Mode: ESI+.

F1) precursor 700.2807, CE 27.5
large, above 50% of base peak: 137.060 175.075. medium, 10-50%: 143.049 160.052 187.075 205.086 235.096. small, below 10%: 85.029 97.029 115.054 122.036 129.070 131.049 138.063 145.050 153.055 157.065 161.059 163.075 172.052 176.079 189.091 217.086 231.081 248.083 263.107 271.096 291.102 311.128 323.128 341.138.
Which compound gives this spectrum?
Pinoresinol diglucoside, C32H42O16, [M+NH4]+, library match (level 2). SMILES COc1cc(C2OCC3C(c4ccc(OC5OC(CO)C(O)C(O)C5O)c(OC)c4)OCC23)ccc1OC1OC(CO)C(O)C(O)C1O Stereochemistry is not determined.
Peak formulas, by exact mass: 85.029 = C4H5O2+; 97.029 = C5H5O2+; 115.054 = C9H7+; 129.070 = C10H9+; 131.049 = C9H7O+; 137.060 = C8H9O2+; 143.049 = C10H7O+; 145.050 = C6H9O4+; 157.065 = C11H9O+; 160.052 = C10H8O2+•; 163.075 = C10H11O2+; 175.075 = C11H11O2+; 187.075 = C12H11O2+; 189.091 = C12H13O2+; 205.086 = C12H13O3+; 217.086 = C13H13O3+; 231.081 = C17H11O+; 235.096 = C13H15O4+; 263.107 = C18H15O2+; 271.096 = C16H15O4+; 323.128 = C20H19O4+; 341.138 = C20H21O5+

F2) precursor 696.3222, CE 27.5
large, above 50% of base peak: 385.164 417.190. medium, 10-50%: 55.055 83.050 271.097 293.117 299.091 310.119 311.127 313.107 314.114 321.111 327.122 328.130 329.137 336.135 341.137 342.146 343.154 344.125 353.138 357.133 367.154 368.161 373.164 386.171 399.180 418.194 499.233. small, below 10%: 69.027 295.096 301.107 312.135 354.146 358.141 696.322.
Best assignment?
Likely formula C34H46O14 ([M+NH4]+, ion C34H50NO14+).
Peak formulas, by exact mass: 55.055 = C4H7+; 83.050 = C5H7O+; 271.097 = C16H15O4+; 299.091 = C17H15O5+; 301.107 = C17H17O5+; 313.107 = C18H17O5+; 314.114 = C18H18O5+•; 327.122 = C19H19O5+; 328.130 = C19H20O5+•; 342.146 = C20H22O5+•; 343.154 = C20H23O5+; 353.138 = C21H21O5+; 357.133 = C20H21O6+; 367.154 = C22H23O5+; 373.164 = C21H25O6+; 385.164 = C22H25O6+; 399.180 = C23H27O6+; 417.190 = C23H29O7+; 499.233 = C28H35O8+ (loss of C6H15NO6); 696.322 = precursor

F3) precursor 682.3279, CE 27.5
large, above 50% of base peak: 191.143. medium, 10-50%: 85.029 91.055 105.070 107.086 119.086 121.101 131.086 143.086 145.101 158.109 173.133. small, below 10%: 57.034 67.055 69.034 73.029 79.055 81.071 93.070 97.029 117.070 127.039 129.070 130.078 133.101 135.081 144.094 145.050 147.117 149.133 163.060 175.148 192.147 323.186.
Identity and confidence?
Likely formula C30H48O16 ([M+NH4]+, ion C30H52NO16+).
Peak formulas, by exact mass: 69.034 = C4H5O+; 79.055 = C6H7+; 85.029 = C4H5O2+; 91.055 = C7H7+; 97.029 = C5H5O2+; 105.070 = C8H9+; 107.086 = C8H11+; 117.070 = C9H9+; 119.086 = C9H11+; 121.101 = C9H13+; 129.070 = C10H9+; 131.086 = C10H11+; 143.086 = C11H11+; 145.050 = C6H9O4+; 145.101 = C11H13+; 147.117 = C11H15+; 149.133 = C11H17+; 158.109 = C12H14+•; 163.060 = C6H11O5+; 173.133 = C13H17+; 191.143 = C13H19O+

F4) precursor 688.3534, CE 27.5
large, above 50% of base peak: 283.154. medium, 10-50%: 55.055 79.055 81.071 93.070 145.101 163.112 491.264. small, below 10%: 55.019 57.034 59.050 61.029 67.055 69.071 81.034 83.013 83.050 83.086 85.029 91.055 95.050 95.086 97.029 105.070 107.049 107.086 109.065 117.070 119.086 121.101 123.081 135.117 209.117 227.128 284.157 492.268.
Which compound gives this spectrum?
Likely formula C33H50O14 ([M+NH4]+, ion C33H54NO14+).
Peak formulas, by exact mass: 55.019 = C3H3O+; 55.055 = C4H7+; 57.034 = C3H5O+; 67.055 = C5H7+; 79.055 = C6H7+; 81.034 = C5H5O+; 81.071 = C6H9+; 83.013 = C4H3O2+; 83.050 = C5H7O+; 83.086 = C6H11+; 85.029 = C4H5O2+; 91.055 = C7H7+; 93.070 = C7H9+; 95.050 = C6H7O+; 95.086 = C7H11+; 105.070 = C8H9+; 107.049 = C7H7O+; 107.086 = C8H11+; 109.065 = C7H9O+; 117.070 = C9H9+; 119.086 = C9H11+; 121.101 = C9H13+; 123.081 = C8H11O+; 135.117 = C10H15+; 145.101 = C11H13+; 163.112 = C11H15O+; 209.117 = C12H17O3+; 283.154 = C15H23O5+; 491.264 = C27H39O8+ (loss of C6H15NO6)

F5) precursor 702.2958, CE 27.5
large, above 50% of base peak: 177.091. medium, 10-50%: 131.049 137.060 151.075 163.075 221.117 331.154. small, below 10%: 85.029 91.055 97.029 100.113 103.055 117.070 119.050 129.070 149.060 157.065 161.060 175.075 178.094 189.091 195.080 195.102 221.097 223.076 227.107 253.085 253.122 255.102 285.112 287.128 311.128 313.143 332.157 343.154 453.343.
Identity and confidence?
Likely formula C32H44O16 ([M+NH4]+, ion C32H48NO16+).
Peak formulas, by exact mass: 85.029 = C4H5O2+; 91.055 = C7H7+; 103.055 = C8H7+; 131.049 = C9H7O+; 137.060 = C8H9O2+; 151.075 = C9H11O2+; 161.060 = C10H9O2+; 163.075 = C10H11O2+; 175.075 = C11H11O2+; 177.091 = C11H13O2+; 189.091 = C12H13O2+; 195.080 = C14H11O+; 221.117 = C13H17O3+; 227.107 = C15H15O2+; 255.102 = C16H15O3+; 287.128 = C17H19O4+; 313.143 = C19H21O4+; 331.154 = C19H23O5+; 343.154 = C20H23O5+

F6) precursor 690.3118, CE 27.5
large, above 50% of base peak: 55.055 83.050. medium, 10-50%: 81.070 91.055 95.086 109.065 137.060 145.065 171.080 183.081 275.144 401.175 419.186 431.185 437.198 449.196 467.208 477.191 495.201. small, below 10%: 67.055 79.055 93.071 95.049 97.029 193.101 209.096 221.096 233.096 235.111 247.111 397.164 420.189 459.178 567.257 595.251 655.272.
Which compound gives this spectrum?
Likely formula C35H44O13 ([M+NH4]+, ion C35H48NO13+).
Peak formulas, by exact mass: 55.055 = C4H7+; 67.055 = C5H7+; 79.055 = C6H7+; 81.070 = C6H9+; 83.050 = C5H7O+; 91.055 = C7H7+; 93.071 = C7H9+; 95.049 = C6H7O+; 95.086 = C7H11+; 97.029 = C5H5O2+; 109.065 = C7H9O+; 137.060 = C8H9O2+; 145.065 = C10H9O+; 171.080 = C12H11O+; 183.081 = C13H11O+; 193.101 = C15H13+; 209.096 = C15H13O+; 221.096 = C16H13O+; 233.096 = C17H13O+; 235.111 = C17H15O+; 247.111 = C18H15O+; 275.144 = C20H19O+; 419.186 = C26H27O5+; 437.198 = C26H29O6+; 449.196 = C27H29O6+; 467.208 = C27H31O7+; 495.201 = C28H31O8+ (loss of C7H17NO5)

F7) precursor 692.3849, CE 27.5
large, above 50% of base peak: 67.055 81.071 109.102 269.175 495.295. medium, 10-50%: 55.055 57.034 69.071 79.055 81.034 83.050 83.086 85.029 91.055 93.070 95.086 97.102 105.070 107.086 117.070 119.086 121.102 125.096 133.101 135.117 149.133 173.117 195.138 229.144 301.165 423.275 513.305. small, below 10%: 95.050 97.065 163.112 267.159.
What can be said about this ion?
Likely formula C33H54O14 ([M+NH4]+, ion C33H58NO14+).
Peak formulas, by exact mass: 55.055 = C4H7+; 57.034 = C3H5O+; 67.055 = C5H7+; 69.071 = C5H9+; 79.055 = C6H7+; 81.034 = C5H5O+; 81.071 = C6H9+; 83.050 = C5H7O+; 83.086 = C6H11+; 85.029 = C4H5O2+; 91.055 = C7H7+; 93.070 = C7H9+; 95.050 = C6H7O+; 95.086 = C7H11+; 97.065 = C6H9O+; 97.102 = C7H13+; 105.070 = C8H9+; 107.086 = C8H11+; 109.102 = C8H13+; 117.070 = C9H9+; 119.086 = C9H11+; 121.102 = C9H13+; 125.096 = C8H13O+; 133.101 = C10H13+; 135.117 = C10H15+; 149.133 = C11H17+; 163.112 = C11H15O+; 173.117 = C9H17O3+; 195.138 = C12H19O2+; 229.144 = C12H21O4+; 267.159 = C15H23O4+; 269.175 = C15H25O4+; 301.165 = C15H25O6+; 423.275 = C24H39O6+; 495.295 = C27H43O8+ (loss of C6H15NO6)

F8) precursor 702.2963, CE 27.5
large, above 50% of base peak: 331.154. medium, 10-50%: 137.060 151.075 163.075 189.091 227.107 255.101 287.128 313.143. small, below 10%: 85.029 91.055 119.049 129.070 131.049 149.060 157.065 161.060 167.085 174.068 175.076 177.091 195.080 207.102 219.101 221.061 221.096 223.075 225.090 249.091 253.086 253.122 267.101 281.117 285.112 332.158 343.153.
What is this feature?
Likely formula C32H44O16 ([M+NH4]+, ion C32H48NO16+). Class: 2-arylbenzofuran flavonoids.
Peak formulas, by exact mass: 85.029 = C4H5O2+; 91.055 = C7H7+; 119.049 = C8H7O+; 129.070 = C10H9+; 137.060 = C8H9O2+; 149.060 = C9H9O2+; 151.075 = C9H11O2+; 157.065 = C11H9O+; 161.060 = C10H9O2+; 163.075 = C10H11O2+; 167.085 = C13H11+; 177.091 = C11H13O2+; 189.091 = C12H13O2+; 195.080 = C14H11O+; 221.096 = C16H13O+; 223.075 = C15H11O2+; 227.107 = C15H15O2+; 253.086 = C16H13O3+; 253.122 = C17H17O2+; 255.101 = C16H15O3+; 285.112 = C17H17O4+; 287.128 = C17H19O4+; 313.143 = C19H21O4+; 331.154 = C19H23O5+

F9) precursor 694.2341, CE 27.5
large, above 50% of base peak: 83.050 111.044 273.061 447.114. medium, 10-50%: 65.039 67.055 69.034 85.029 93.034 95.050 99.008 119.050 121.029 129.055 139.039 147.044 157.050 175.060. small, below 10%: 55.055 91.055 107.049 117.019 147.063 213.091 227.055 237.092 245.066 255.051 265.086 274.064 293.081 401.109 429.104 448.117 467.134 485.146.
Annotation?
Likely formula C32H36O16 ([M+NH4]+, ion C32H40NO16+).
Peak formulas, by exact mass: 55.055 = C4H7+; 65.039 = C5H5+; 67.055 = C5H7+; 69.034 = C4H5O+; 83.050 = C5H7O+; 85.029 = C4H5O2+; 91.055 = C7H7+; 93.034 = C6H5O+; 95.050 = C6H7O+; 99.008 = C4H3O3+; 107.049 = C7H7O+; 111.044 = C6H7O2+; 117.019 = C4H5O4+; 119.050 = C8H7O+; 121.029 = C7H5O2+; 129.055 = C6H9O3+; 139.039 = C7H7O3+; 147.044 = C9H7O2+; 157.050 = C7H9O4+; 175.060 = C7H11O5+; 213.091 = C14H13O2+; 227.055 = C10H11O6+; 245.066 = C10H13O7+; 273.061 = C11H13O8+; 429.104 = C18H21O12+; 447.114 = C18H23O13+; 467.134 = C25H23O9+

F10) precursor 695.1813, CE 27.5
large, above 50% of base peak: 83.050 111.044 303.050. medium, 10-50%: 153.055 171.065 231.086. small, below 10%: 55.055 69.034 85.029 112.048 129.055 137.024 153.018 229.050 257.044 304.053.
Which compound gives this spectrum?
Composition C31H35O18+; not identified further.
Peak formulas, by exact mass: 55.055 = C4H7+; 69.034 = C4H5O+; 83.050 = C5H7O+; 85.029 = C4H5O2+; 111.044 = C6H7O2+; 129.055 = C6H9O3+; 153.055 = C8H9O3+; 171.065 = C8H11O4+; 229.050 = C13H9O4+; 231.086 = C10H15O6+; 303.050 = C15H11O7+

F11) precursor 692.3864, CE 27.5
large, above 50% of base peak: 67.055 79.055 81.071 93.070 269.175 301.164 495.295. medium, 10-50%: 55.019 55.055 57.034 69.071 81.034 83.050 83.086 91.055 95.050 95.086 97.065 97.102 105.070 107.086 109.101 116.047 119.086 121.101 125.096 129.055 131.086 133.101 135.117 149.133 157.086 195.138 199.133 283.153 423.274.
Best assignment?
Likely formula C33H54O14 ([M+NH4]+, ion C33H58NO14+).
Peak formulas, by exact mass: 55.019 = C3H3O+; 55.055 = C4H7+; 57.034 = C3H5O+; 67.055 = C5H7+; 69.071 = C5H9+; 79.055 = C6H7+; 81.034 = C5H5O+; 81.071 = C6H9+; 83.050 = C5H7O+; 83.086 = C6H11+; 91.055 = C7H7+; 93.070 = C7H9+; 95.050 = C6H7O+; 95.086 = C7H11+; 97.065 = C6H9O+; 97.102 = C7H13+; 105.070 = C8H9+; 107.086 = C8H11+; 109.101 = C8H13+; 119.086 = C9H11+; 121.101 = C9H13+; 125.096 = C8H13O+; 129.055 = C6H9O3+; 131.086 = C10H11+; 133.101 = C10H13+; 135.117 = C10H15+; 149.133 = C11H17+; 157.086 = C8H13O3+; 195.138 = C12H19O2+; 199.133 = C11H19O3+; 269.175 = C15H25O4+; 301.164 = C15H25O6+; 423.274 = C24H39O6+; 495.295 = C27H43O8+ (loss of C6H15NO6)

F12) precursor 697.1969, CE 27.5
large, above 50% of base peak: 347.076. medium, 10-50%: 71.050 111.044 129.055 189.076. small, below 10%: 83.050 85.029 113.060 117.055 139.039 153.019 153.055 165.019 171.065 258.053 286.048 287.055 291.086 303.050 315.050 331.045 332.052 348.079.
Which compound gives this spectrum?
Composition C31H37O18+; not identified further.
Peak formulas, by exact mass: 71.050 = C4H7O+; 83.050 = C5H7O+; 85.029 = C4H5O2+; 111.044 = C6H7O2+; 113.060 = C6H9O2+; 129.055 = C6H9O3+; 153.019 = C7H5O4+; 153.055 = C8H9O3+; 171.065 = C8H11O4+; 189.076 = C8H13O5+; 287.055 = C15H11O6+; 331.045 = C16H11O8+; 347.076 = C17H15O8+

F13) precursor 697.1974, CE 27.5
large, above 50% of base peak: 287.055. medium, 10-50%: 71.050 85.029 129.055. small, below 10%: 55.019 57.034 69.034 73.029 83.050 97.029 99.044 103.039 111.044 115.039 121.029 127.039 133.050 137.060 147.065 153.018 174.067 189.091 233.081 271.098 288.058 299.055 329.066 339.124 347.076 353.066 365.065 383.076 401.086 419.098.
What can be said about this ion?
Likely formula C31H36O18 ([M+H]+, ion C31H37O18+).
Peak formulas, by exact mass: 57.034 = C3H5O+; 69.034 = C4H5O+; 71.050 = C4H7O+; 83.050 = C5H7O+; 85.029 = C4H5O2+; 97.029 = C5H5O2+; 111.044 = C6H7O2+; 115.039 = C5H7O3+; 121.029 = C7H5O2+; 127.039 = C6H7O3+; 129.055 = C6H9O3+; 137.060 = C8H9O2+; 189.091 = C12H13O2+; 287.055 = C15H11O6+; 299.055 = C16H11O6+; 329.066 = C17H13O7+; 347.076 = C17H15O8+; 383.076 = C20H15O8+; 419.098 = C20H19O10+

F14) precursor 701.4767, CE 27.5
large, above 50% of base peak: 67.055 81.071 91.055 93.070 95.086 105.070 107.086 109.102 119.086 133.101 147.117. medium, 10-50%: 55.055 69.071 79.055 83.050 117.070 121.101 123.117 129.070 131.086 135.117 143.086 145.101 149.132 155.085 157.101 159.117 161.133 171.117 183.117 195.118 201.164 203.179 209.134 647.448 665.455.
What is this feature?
Level 4: C45H64O6 | [M+H]+.
Peak formulas, by exact mass: 55.055 = C4H7+; 67.055 = C5H7+; 69.071 = C5H9+; 79.055 = C6H7+; 81.071 = C6H9+; 83.050 = C5H7O+; 91.055 = C7H7+; 93.070 = C7H9+; 95.086 = C7H11+; 105.070 = C8H9+; 107.086 = C8H11+; 109.102 = C8H13+; 117.070 = C9H9+; 119.086 = C9H11+; 121.101 = C9H13+; 123.117 = C9H15+; 129.070 = C10H9+; 131.086 = C10H11+; 133.101 = C10H13+; 135.117 = C10H15+; 143.086 = C11H11+; 145.101 = C11H13+; 147.117 = C11H15+; 149.132 = C11H17+; 155.085 = C12H11+; 157.101 = C12H13+; 159.117 = C12H15+; 161.133 = C12H17+; 171.117 = C13H15+; 183.117 = C14H15+; 195.118 = C15H15+; 201.164 = C15H21+; 203.179 = C15H23+; 209.134 = C16H17+; 647.448 = C45H59O3+ (loss of 3 H2O)

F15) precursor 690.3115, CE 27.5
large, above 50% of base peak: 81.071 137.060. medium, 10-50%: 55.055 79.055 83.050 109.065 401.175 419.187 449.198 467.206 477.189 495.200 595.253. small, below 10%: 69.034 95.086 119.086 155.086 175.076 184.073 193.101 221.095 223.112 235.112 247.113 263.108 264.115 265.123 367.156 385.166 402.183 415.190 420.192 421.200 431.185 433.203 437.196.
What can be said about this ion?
Likely formula C35H44O13 ([M+NH4]+, ion C35H48NO13+).
Peak formulas, by exact mass: 55.055 = C4H7+; 69.034 = C4H5O+; 79.055 = C6H7+; 81.071 = C6H9+; 83.050 = C5H7O+; 95.086 = C7H11+; 109.065 = C7H9O+; 119.086 = C9H11+; 137.060 = C8H9O2+; 155.086 = C12H11+; 175.076 = C11H11O2+; 193.101 = C15H13+; 223.112 = C16H15O+; 235.112 = C17H15O+; 247.113 = C18H15O+; 263.108 = C18H15O2+; 265.123 = C18H17O2+; 385.166 = C22H25O6+; 419.187 = C26H27O5+; 421.200 = C26H29O5+; 433.203 = C27H29O5+; 437.196 = C26H29O6+; 449.198 = C27H29O6+; 467.206 = C27H31O7+; 595.253 = C33H39O10+ (loss of C2H9NO3)

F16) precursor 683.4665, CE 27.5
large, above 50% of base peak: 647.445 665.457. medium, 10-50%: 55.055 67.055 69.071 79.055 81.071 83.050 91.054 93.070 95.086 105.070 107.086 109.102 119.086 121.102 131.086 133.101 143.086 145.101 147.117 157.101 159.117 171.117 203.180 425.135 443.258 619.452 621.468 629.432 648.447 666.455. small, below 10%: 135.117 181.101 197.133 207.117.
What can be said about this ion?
Level 4: C45H62O5 | [M+H]+.
Peak formulas, by exact mass: 55.055 = C4H7+; 67.055 = C5H7+; 69.071 = C5H9+; 79.055 = C6H7+; 81.071 = C6H9+; 83.050 = C5H7O+; 91.054 = C7H7+; 93.070 = C7H9+; 95.086 = C7H11+; 105.070 = C8H9+; 107.086 = C8H11+; 109.102 = C8H13+; 119.086 = C9H11+; 121.102 = C9H13+; 131.086 = C10H11+; 133.101 = C10H13+; 135.117 = C10H15+; 143.086 = C11H11+; 145.101 = C11H13+; 147.117 = C11H15+; 157.101 = C12H13+; 159.117 = C12H15+; 171.117 = C13H15+; 181.101 = C14H13+; 197.133 = C15H17+; 203.180 = C15H23+; 207.117 = C16H15+; 443.258 = C30H35O3+; 619.452 = C44H59O2+ (loss of CH2O2 + H2O); 621.468 = C44H61O2+ (loss of CH2O3); 647.445 = C45H59O3+ (loss of 2 H2O); 665.457 = C45H61O4+ (loss of H2O)

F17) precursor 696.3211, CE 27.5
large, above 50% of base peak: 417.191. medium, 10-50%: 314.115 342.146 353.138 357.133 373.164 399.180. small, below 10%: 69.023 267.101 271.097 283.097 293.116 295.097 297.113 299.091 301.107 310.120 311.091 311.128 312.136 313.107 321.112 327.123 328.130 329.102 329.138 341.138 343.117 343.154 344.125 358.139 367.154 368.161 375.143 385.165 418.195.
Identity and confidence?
Likely formula C34H46O14 ([M+NH4]+, ion C34H50NO14+).
Peak formulas, by exact mass: 271.097 = C16H15O4+; 283.097 = C17H15O4+; 295.097 = C18H15O4+; 297.113 = C18H17O4+; 299.091 = C17H15O5+; 301.107 = C17H17O5+; 311.091 = C18H15O5+; 311.128 = C19H19O4+; 313.107 = C18H17O5+; 314.115 = C18H18O5+•; 321.112 = C20H17O4+; 327.123 = C19H19O5+; 329.102 = C18H17O6+; 329.138 = C19H21O5+; 341.138 = C20H21O5+; 342.146 = C20H22O5+•; 343.154 = C20H23O5+; 353.138 = C21H21O5+; 357.133 = C20H21O6+; 367.154 = C22H23O5+; 373.164 = C21H25O6+; 385.165 = C22H25O6+; 399.180 = C23H27O6+; 417.191 = C23H29O7+

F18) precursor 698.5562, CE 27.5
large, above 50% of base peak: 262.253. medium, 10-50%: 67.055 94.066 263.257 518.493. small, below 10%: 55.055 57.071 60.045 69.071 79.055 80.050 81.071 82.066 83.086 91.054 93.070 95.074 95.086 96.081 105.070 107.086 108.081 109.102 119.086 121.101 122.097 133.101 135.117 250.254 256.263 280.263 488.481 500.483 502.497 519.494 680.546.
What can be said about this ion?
Likely formula C40H75NO8 ([M+H]+, ion C40H76NO8+). Class: Sphingolipids.
Peak formulas, by exact mass: 67.055 = C5H7+; 69.071 = C5H9+; 79.055 = C6H7+; 81.071 = C6H9+; 82.066 = C5H8N+; 91.054 = C7H7+; 93.070 = C7H9+; 94.066 = C6H8N+; 95.086 = C7H11+; 105.070 = C8H9+; 250.254 = C17H32N+; 262.253 = C18H32N+; 500.483 = C34H62NO+ (loss of C6H14O7); 518.493 = C34H64NO2+ (loss of C6H12O6); 680.546 = C40H74NO7+ (loss of H2O)

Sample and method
Source given for the study: Schisandra chinensis
Acquired on: Q Exactive
Title: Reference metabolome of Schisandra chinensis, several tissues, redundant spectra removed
